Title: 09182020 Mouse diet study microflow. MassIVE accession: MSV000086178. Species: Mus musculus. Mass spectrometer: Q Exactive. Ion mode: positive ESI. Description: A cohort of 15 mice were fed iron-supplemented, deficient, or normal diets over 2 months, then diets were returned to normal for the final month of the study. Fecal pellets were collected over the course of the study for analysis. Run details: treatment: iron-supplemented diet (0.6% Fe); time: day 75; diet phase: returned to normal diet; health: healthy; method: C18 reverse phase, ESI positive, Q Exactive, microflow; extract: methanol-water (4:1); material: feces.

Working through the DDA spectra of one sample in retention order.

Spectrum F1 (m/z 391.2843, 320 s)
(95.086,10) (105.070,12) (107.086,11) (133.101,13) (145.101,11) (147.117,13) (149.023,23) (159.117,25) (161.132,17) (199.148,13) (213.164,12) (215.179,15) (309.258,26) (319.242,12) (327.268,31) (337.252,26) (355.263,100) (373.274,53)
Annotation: Ion formula C24H39O4+; adduct and structure open. Likely class: Steroids and steroid derivatives. Confidence 1.00.
Fragment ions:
- 95.086 = C7H11+
- 105.070 = C8H9+
- 107.086 = C8H11+
- 145.101 = C11H13+
- 149.023 = C8H5O3+
- 159.117 = C12H15+
- 161.132 = C12H17+
- 199.148 = C15H19+
- 213.164 = C16H21+
- 215.179 = C16H23+
- 309.258 = C23H33+
- 337.252 = C24H33O+
- 355.263 = C24H35O2+
- 373.274 = C24H37O3+

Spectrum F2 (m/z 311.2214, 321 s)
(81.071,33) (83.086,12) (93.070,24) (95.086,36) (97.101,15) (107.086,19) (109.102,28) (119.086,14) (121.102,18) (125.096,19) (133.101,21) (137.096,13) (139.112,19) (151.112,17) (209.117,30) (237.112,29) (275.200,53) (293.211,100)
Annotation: Ion formula C18H31O4+; adduct and structure open. Confidence 1.00.
Fragment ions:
- 81.071 = C6H9+
- 83.086 = C6H11+
- 93.070 = C7H9+
- 95.086 = C7H11+
- 97.101 = C7H13+
- 107.086 = C8H11+
- 109.102 = C8H13+
- 119.086 = C9H11+
- 125.096 = C8H13O+
- 137.096 = C9H13O+
- 139.112 = C9H15O+
- 151.112 = C10H15O+
- 209.117 = C12H17O3+
- 275.200 = C18H27O2+
- 293.211 = C18H29O3+

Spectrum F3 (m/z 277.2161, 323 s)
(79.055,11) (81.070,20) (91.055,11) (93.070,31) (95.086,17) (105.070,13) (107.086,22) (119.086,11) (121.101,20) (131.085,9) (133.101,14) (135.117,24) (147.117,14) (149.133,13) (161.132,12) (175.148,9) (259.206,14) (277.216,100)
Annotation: Ion formula C18H29O2+; adduct and structure open. Confidence 1.00.
Fragment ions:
- 79.055 = C6H7+
- 81.070 = C6H9+
- 91.055 = C7H7+
- 93.070 = C7H9+
- 95.086 = C7H11+
- 105.070 = C8H9+
- 107.086 = C8H11+
- 119.086 = C9H11+
- 131.085 = C10H11+
- 149.133 = C11H17+
- 161.132 = C12H17+
- 175.148 = C13H19+
- 259.206 = C18H27O+
- 277.216 = C18H29O2+ precursor

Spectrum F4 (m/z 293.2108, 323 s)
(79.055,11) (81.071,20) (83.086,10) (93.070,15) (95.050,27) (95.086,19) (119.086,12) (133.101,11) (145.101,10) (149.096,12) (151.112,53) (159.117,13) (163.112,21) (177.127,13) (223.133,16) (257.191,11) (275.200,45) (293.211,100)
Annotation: Ion formula C18H29O3+; adduct and structure open. Confidence 1.00.
Fragment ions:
- 79.055 = C6H7+
- 81.071 = C6H9+
- 83.086 = C6H11+
- 93.070 = C7H9+
- 95.050 = C6H7O+
- 95.086 = C7H11+
- 119.086 = C9H11+
- 145.101 = C11H13+
- 149.096 = C10H13O+
- 151.112 = C10H15O+
- 159.117 = C12H15+
- 163.112 = C11H15O+
- 177.127 = C12H17O+
- 223.133 = C13H19O3+
- 257.191 = C18H25O+
- 275.200 = C18H27O2+
- 293.211 = C18H29O3+ precursor

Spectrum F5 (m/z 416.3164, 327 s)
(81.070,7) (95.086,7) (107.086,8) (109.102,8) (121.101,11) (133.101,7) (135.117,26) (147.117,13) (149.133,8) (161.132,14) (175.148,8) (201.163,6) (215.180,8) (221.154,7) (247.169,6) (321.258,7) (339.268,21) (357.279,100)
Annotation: Ion formula C26H42NO3+; adduct and structure open. Likely class: Steroids and steroid derivatives. Confidence 0.96.
Fragment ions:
- 81.070 = C6H9+
- 95.086 = C7H11+
- 107.086 = C8H11+
- 109.102 = C8H13+
- 149.133 = C11H17+
- 161.132 = C12H17+
- 175.148 = C13H19+
- 201.163 = C15H21+
- 215.180 = C16H23+
- 221.154 = C14H21O2+
- 247.169 = C16H23O2+
- 321.258 = C24H33+
- 339.268 = C24H35O+
- 357.279 = C24H37O2+

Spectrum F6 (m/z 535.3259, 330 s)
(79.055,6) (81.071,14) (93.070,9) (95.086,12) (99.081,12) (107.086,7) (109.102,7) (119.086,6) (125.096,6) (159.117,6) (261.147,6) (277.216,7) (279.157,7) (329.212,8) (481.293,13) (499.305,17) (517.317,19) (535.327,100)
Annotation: Ion formula C30H47O8+; adduct and structure open. Confidence 0.94.
Fragment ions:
- 79.055 = C6H7+
- 81.071 = C6H9+
- 93.070 = C7H9+
- 95.086 = C7H11+
- 99.081 = C6H11O+
- 107.086 = C8H11+
- 109.102 = C8H13+
- 119.086 = C9H11+
- 125.096 = C8H13O+
- 159.117 = C12H15+
- 277.216 = C18H29O2+
- 329.212 = C21H29O3+
- 517.317 = C30H45O7+
- 535.327 = C30H47O8+ precursor

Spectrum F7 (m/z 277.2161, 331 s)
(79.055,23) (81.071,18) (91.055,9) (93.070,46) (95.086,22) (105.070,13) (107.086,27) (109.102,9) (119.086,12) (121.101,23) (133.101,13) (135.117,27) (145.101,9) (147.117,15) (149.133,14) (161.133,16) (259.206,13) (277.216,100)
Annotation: Ion formula C18H29O2+; adduct and structure open. Confidence 1.00.
Fragment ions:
- 79.055 = C6H7+
- 81.071 = C6H9+
- 91.055 = C7H7+
- 93.070 = C7H9+
- 95.086 = C7H11+
- 105.070 = C8H9+
- 107.086 = C8H11+
- 109.102 = C8H13+
- 119.086 = C9H11+
- 145.101 = C11H13+
- 149.133 = C11H17+
- 161.133 = C12H17+
- 259.206 = C18H27O+
- 277.216 = C18H29O2+ precursor

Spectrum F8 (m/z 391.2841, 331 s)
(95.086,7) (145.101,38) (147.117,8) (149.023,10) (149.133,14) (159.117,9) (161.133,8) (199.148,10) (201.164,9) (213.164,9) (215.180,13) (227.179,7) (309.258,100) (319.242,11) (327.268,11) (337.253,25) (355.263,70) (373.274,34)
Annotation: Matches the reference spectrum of 12-Ketolithocholic acid. Formula C24H38O4, ion [M+H]+, structure CC(CCC(=O)O)C1CCC2C3CCC4CC(O)CCC4(C)C3CC(=O)C12C. Belongs to Steroids and steroid derivatives.
Fragment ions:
- 95.086 = C7H11+
- 145.101 = C11H13+
- 149.133 = C11H17+
- 159.117 = C12H15+
- 161.133 = C12H17+
- 199.148 = C15H19+
- 201.164 = C15H21+
- 213.164 = C16H21+
- 215.180 = C16H23+
- 227.179 = C17H23+
- 309.258 = C23H33+
- 319.242 = C24H31+
- 327.268 = C23H35O+
- 337.253 = C24H33O+
- 355.263 = C24H35O2+
- 373.274 = C24H37O3+

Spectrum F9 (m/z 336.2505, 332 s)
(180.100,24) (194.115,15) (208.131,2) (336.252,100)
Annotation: Ion formula C18H35NNaO3+; adduct and structure open. Another ion of the same compound would help confirm this. Confidence 0.94.
Fragment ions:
- 180.100 = C8H15NNaO2+
- 194.115 = C9H17NNaO2+
- 208.131 = C10H19NNaO2+
- 336.252 = C18H35NNaO3+ precursor

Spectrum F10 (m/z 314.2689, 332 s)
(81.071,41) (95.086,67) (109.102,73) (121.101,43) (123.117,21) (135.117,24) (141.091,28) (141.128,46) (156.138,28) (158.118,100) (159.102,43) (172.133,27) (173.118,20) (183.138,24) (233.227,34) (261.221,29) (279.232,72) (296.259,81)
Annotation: Ion formula C18H36NO3+; adduct and structure open. Likely class: Fatty Acyls. Confidence 0.99.
Fragment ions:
- 81.071 = C6H9+
- 95.086 = C7H11+
- 109.102 = C8H13+
- 123.117 = C9H15+
- 141.091 = C8H13O2+
- 141.128 = C9H17O+
- 156.138 = C9H18NO+
- 158.118 = C8H16NO2+
- 159.102 = C8H15O3+
- 172.133 = C9H18NO2+
- 173.118 = C9H17O3+
- 183.138 = C11H19O2+
- 233.227 = C17H29+
- 261.221 = C18H29O+
- 279.232 = C18H31O2+
- 296.259 = C18H34NO2+

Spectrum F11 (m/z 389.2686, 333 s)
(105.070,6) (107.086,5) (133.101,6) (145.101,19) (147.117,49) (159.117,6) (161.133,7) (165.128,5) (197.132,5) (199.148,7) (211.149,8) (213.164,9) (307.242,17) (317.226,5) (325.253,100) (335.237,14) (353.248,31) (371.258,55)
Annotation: Ion formula C24H37O4+; adduct and structure open. Likely class: Steroids and steroid derivatives. Confidence 1.00.
Fragment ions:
- 105.070 = C8H9+
- 107.086 = C8H11+
- 145.101 = C11H13+
- 159.117 = C12H15+
- 161.133 = C12H17+
- 165.128 = C11H17O+
- 197.132 = C15H17+
- 199.148 = C15H19+
- 211.149 = C16H19+
- 213.164 = C16H21+
- 307.242 = C23H31+
- 317.226 = C24H29+
- 325.253 = C23H33O+
- 335.237 = C24H31O+
- 353.248 = C24H33O2+
- 371.258 = C24H35O3+

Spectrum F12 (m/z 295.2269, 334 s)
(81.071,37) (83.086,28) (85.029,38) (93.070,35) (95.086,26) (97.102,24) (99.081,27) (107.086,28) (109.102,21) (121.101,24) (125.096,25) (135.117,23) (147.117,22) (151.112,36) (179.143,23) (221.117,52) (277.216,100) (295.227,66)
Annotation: Ion formula C18H31O3+; adduct and structure open. Confidence 0.99.
Fragment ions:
- 81.071 = C6H9+
- 83.086 = C6H11+
- 85.029 = C4H5O2+
- 93.070 = C7H9+
- 95.086 = C7H11+
- 97.102 = C7H13+
- 99.081 = C6H11O+
- 107.086 = C8H11+
- 109.102 = C8H13+
- 125.096 = C8H13O+
- 151.112 = C10H15O+
- 179.143 = C12H19O+
- 277.216 = C18H29O2+
- 295.227 = C18H31O3+ precursor

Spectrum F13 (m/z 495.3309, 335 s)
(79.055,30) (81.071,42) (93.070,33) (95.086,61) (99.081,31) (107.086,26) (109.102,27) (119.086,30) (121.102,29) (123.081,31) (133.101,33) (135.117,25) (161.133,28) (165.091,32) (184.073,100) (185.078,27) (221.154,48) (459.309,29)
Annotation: Formula only (level 4): ion C28H47O7+; adduct uncertain.
Fragment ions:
- 79.055 = C6H7+
- 81.071 = C6H9+
- 93.070 = C7H9+
- 95.086 = C7H11+
- 99.081 = C6H11O+
- 107.086 = C8H11+
- 109.102 = C8H13+
- 119.086 = C9H11+
- 123.081 = C8H11O+
- 161.133 = C12H17+
- 165.091 = C10H13O2+
- 184.073 = C9H12O4+•
- 221.154 = C14H21O2+

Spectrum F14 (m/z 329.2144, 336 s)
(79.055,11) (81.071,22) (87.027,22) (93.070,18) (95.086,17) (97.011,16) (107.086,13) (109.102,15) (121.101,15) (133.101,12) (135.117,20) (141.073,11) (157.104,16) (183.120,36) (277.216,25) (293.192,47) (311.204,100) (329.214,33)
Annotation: Ion formula C18H33O3S+; adduct and structure open. Confidence 0.91.
Fragment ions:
- 79.055 = C6H7+
- 81.071 = C6H9+
- 87.027 = C4H7S+
- 93.070 = C7H9+
- 95.086 = C7H11+
- 97.011 = C5H5S+
- 107.086 = C8H11+
- 109.102 = C8H13+
- 141.073 = C8H13S+
- 157.104 = C9H17S+
- 183.120 = C11H19S+
- 277.216 = C18H29O2+
- 311.204 = C18H31O2S+
- 329.214 = C18H33O3S+ precursor

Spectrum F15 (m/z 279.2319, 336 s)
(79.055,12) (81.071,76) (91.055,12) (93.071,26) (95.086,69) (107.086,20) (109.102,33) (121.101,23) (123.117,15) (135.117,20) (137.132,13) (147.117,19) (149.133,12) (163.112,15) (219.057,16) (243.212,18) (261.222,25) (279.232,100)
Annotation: Ion formula C18H31O2+; adduct and structure open. Likely class: Fatty Acyls. Confidence 1.00.
Fragment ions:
- 79.055 = C6H7+
- 81.071 = C6H9+
- 91.055 = C7H7+
- 93.071 = C7H9+
- 95.086 = C7H11+
- 107.086 = C8H11+
- 109.102 = C8H13+
- 123.117 = C9H15+
- 137.132 = C10H17+
- 149.133 = C11H17+
- 163.112 = C11H15O+
- 243.212 = C18H27+
- 261.222 = C18H29O+
- 279.232 = C18H31O2+ precursor

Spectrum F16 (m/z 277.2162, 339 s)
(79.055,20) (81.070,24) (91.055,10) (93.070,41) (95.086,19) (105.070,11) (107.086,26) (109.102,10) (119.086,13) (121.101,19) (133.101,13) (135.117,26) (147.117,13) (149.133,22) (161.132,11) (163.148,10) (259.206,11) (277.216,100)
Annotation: Ion formula C18H29O2+; adduct and structure open. Confidence 1.00.
Fragment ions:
- 79.055 = C6H7+
- 81.070 = C6H9+
- 91.055 = C7H7+
- 93.070 = C7H9+
- 95.086 = C7H11+
- 105.070 = C8H9+
- 107.086 = C8H11+
- 109.102 = C8H13+
- 119.086 = C9H11+
- 149.133 = C11H17+
- 161.132 = C12H17+
- 163.148 = C12H19+
- 259.206 = C18H27O+
- 277.216 = C18H29O2+ precursor

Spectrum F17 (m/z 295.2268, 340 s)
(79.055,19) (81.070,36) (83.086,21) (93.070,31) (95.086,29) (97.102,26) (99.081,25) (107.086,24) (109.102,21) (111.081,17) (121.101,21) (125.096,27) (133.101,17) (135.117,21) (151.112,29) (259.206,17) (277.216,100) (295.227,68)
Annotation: Ion formula C18H31O3+; adduct and structure open. Likely class: Fatty Acyls. Confidence 1.00.
Fragment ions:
- 79.055 = C6H7+
- 81.070 = C6H9+
- 83.086 = C6H11+
- 93.070 = C7H9+
- 95.086 = C7H11+
- 97.102 = C7H13+
- 99.081 = C6H11O+
- 107.086 = C8H11+
- 109.102 = C8H13+
- 111.081 = C7H11O+
- 125.096 = C8H13O+
- 151.112 = C10H15O+
- 259.206 = C18H27O+
- 277.216 = C18H29O2+
- 295.227 = C18H31O3+ precursor

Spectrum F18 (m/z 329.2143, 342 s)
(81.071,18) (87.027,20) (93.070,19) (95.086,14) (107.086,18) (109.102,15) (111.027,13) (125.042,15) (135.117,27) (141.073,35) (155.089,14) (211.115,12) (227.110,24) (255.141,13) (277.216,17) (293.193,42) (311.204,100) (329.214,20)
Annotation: Ion formula probably C18H33O3S+. Confidence 0.76.
Fragment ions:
- 81.071 = C6H9+
- 87.027 = C4H7S+
- 93.070 = C7H9+
- 95.086 = C7H11+
- 107.086 = C8H11+
- 109.102 = C8H13+
- 111.027 = C6H7S+
- 125.042 = C7H9S+
- 141.073 = C8H13S+
- 155.089 = C9H15S+
- 211.115 = C12H19OS+
- 227.110 = C12H19O2S+
- 255.141 = C14H23O2S+
- 277.216 = C18H29O2+
- 293.193 = C18H29OS+
- 311.204 = C18H31O2S+
- 329.214 = C18H33O3S+ precursor

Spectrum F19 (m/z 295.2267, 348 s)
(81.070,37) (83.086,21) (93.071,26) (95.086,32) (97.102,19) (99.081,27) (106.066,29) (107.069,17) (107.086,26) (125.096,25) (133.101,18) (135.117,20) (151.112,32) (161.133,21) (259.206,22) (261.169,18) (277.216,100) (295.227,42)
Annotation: Likely formula C18H30O3 ([M+H]+, ion C18H31O3+). Confidence 0.84.
Fragment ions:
- 81.070 = C6H9+
- 83.086 = C6H11+
- 93.071 = C7H9+
- 95.086 = C7H11+
- 97.102 = C7H13+
- 99.081 = C6H11O+
- 107.086 = C8H11+
- 125.096 = C8H13O+
- 151.112 = C10H15O+
- 161.133 = C12H17+
- 259.206 = C18H27O+
- 277.216 = C18H29O2+
- 295.227 = C18H31O3+ precursor

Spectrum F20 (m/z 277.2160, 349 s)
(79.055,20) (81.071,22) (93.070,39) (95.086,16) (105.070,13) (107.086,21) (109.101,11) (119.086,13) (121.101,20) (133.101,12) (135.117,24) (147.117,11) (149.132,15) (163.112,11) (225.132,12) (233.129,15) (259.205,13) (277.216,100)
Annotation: Ion formula C18H29O2+; adduct and structure open. Confidence 1.00.
Fragment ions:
- 79.055 = C6H7+
- 81.071 = C6H9+
- 93.070 = C7H9+
- 95.086 = C7H11+
- 105.070 = C8H9+
- 107.086 = C8H11+
- 109.101 = C8H13+
- 119.086 = C9H11+
- 149.132 = C11H17+
- 163.112 = C11H15O+
- 277.216 = C18H29O2+ precursor

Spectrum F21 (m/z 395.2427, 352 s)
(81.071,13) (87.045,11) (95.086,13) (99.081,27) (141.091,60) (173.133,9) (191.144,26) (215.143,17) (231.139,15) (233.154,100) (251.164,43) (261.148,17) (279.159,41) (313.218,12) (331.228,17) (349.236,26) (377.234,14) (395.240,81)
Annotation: No confident match or formula.

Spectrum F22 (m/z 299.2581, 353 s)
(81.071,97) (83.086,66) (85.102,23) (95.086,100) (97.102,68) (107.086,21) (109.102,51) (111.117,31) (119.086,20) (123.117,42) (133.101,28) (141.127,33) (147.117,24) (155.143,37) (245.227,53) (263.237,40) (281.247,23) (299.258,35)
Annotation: Ion formula C18H35O3+; adduct and structure open. Confidence 1.00.
Fragment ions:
- 81.071 = C6H9+
- 83.086 = C6H11+
- 85.102 = C6H13+
- 95.086 = C7H11+
- 97.102 = C7H13+
- 107.086 = C8H11+
- 109.102 = C8H13+
- 111.117 = C8H15+
- 119.086 = C9H11+
- 123.117 = C9H15+
- 141.127 = C9H17O+
- 155.143 = C10H19O+
- 245.227 = C18H29+
- 263.237 = C18H31O+
- 281.247 = C18H33O2+
- 299.258 = C18H35O3+ precursor

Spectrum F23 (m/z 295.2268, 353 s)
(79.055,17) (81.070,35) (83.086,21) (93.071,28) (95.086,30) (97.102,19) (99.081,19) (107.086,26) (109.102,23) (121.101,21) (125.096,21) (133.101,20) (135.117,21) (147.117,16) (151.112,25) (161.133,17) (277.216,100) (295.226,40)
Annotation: Ion formula C18H31O3+; adduct and structure open. Confidence 1.00.
Fragment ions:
- 79.055 = C6H7+
- 81.070 = C6H9+
- 83.086 = C6H11+
- 93.071 = C7H9+
- 95.086 = C7H11+
- 97.102 = C7H13+
- 99.081 = C6H11O+
- 107.086 = C8H11+
- 109.102 = C8H13+
- 125.096 = C8H13O+
- 151.112 = C10H15O+
- 161.133 = C12H17+
- 277.216 = C18H29O2+
- 295.226 = C18H31O3+ precursor

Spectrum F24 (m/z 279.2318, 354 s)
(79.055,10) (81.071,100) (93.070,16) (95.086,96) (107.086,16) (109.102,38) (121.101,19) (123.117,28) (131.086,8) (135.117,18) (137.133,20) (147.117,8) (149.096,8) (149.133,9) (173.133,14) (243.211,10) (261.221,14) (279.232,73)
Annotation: FA 18:3, C18H30O2, [M+H]+ (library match). Class: fatty acid.
Fragment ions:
- 79.055 = C6H7+
- 81.071 = C6H9+
- 93.070 = C7H9+
- 95.086 = C7H11+
- 107.086 = C8H11+
- 109.102 = C8H13+
- 123.117 = C9H15+
- 131.086 = C10H11+
- 137.133 = C10H17+
- 149.096 = C10H13O+
- 149.133 = C11H17+
- 243.211 = C18H27+
- 261.221 = C18H29O+
- 279.232 = C18H31O2+ precursor

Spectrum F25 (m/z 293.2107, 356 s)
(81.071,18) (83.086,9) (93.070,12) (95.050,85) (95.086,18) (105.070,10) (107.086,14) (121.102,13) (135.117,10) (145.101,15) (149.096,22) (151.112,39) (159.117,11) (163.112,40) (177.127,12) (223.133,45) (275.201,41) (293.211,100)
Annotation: Ion formula C18H29O3+; adduct and structure open. Confidence 1.00.
Fragment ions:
- 81.071 = C6H9+
- 83.086 = C6H11+
- 93.070 = C7H9+
- 95.050 = C6H7O+
- 95.086 = C7H11+
- 105.070 = C8H9+
- 107.086 = C8H11+
- 145.101 = C11H13+
- 149.096 = C10H13O+
- 151.112 = C10H15O+
- 159.117 = C12H15+
- 163.112 = C11H15O+
- 177.127 = C12H17O+
- 223.133 = C13H19O3+
- 275.201 = C18H27O2+
- 293.211 = C18H29O3+ precursor

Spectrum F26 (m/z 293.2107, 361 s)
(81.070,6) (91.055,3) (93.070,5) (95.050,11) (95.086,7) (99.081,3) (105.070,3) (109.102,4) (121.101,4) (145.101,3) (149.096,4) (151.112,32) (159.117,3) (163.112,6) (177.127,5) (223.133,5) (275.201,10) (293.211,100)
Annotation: Ion formula C18H29O3+; adduct and structure open. Confidence 1.00.
Fragment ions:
- 81.070 = C6H9+
- 91.055 = C7H7+
- 93.070 = C7H9+
- 95.050 = C6H7O+
- 95.086 = C7H11+
- 99.081 = C6H11O+
- 105.070 = C8H9+
- 109.102 = C8H13+
- 145.101 = C11H13+
- 149.096 = C10H13O+
- 151.112 = C10H15O+
- 159.117 = C12H15+
- 163.112 = C11H15O+
- 177.127 = C12H17O+
- 223.133 = C13H19O3+
- 275.201 = C18H27O2+
- 293.211 = C18H29O3+ precursor

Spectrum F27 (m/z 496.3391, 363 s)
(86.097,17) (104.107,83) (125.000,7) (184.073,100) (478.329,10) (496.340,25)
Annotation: Fragments are those of a lysophosphatidylcholine. Mass fits LPC 16:0, C24H50NO7P, as [M+H]+.
Fragment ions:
- 86.097 = C5H12N+
- 104.107 = C5H14NO+
- 125.000 = C2H6O4P+
- 184.073 = C5H15NO4P+
- 478.329 = C24H49NO6P+
- 496.340 = C24H51NO7P+ precursor

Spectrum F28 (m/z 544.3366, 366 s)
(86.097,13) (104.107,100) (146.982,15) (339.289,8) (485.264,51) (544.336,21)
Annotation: [M+Na]+ of LPC 18:1, C26H52NO7P; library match, given at the level the spectrum supports. Double-bond position and branching are not determined. Class: lysophosphatidylcholine.
Fragment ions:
- 86.097 = C5H12N+
- 104.107 = C5H14NO+
- 146.982 = C2H5NaO4P+
- 339.289 = C21H39O3+
- 485.264 = C23H43NaO7P+
- 544.336 = C26H52NNaO7P+ precursor

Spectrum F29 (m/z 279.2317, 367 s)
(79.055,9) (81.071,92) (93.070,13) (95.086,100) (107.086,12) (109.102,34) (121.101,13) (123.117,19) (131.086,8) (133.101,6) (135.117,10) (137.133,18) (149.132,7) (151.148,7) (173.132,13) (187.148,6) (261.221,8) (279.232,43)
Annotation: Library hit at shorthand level: FA 18:3 | C18H30O2 | [M+H]+. Class: fatty acid.
Fragment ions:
- 79.055 = C6H7+
- 81.071 = C6H9+
- 93.070 = C7H9+
- 95.086 = C7H11+
- 107.086 = C8H11+
- 109.102 = C8H13+
- 123.117 = C9H15+
- 131.086 = C10H11+
- 137.133 = C10H17+
- 149.132 = C11H17+
- 151.148 = C11H19+
- 279.232 = C18H31O2+ precursor
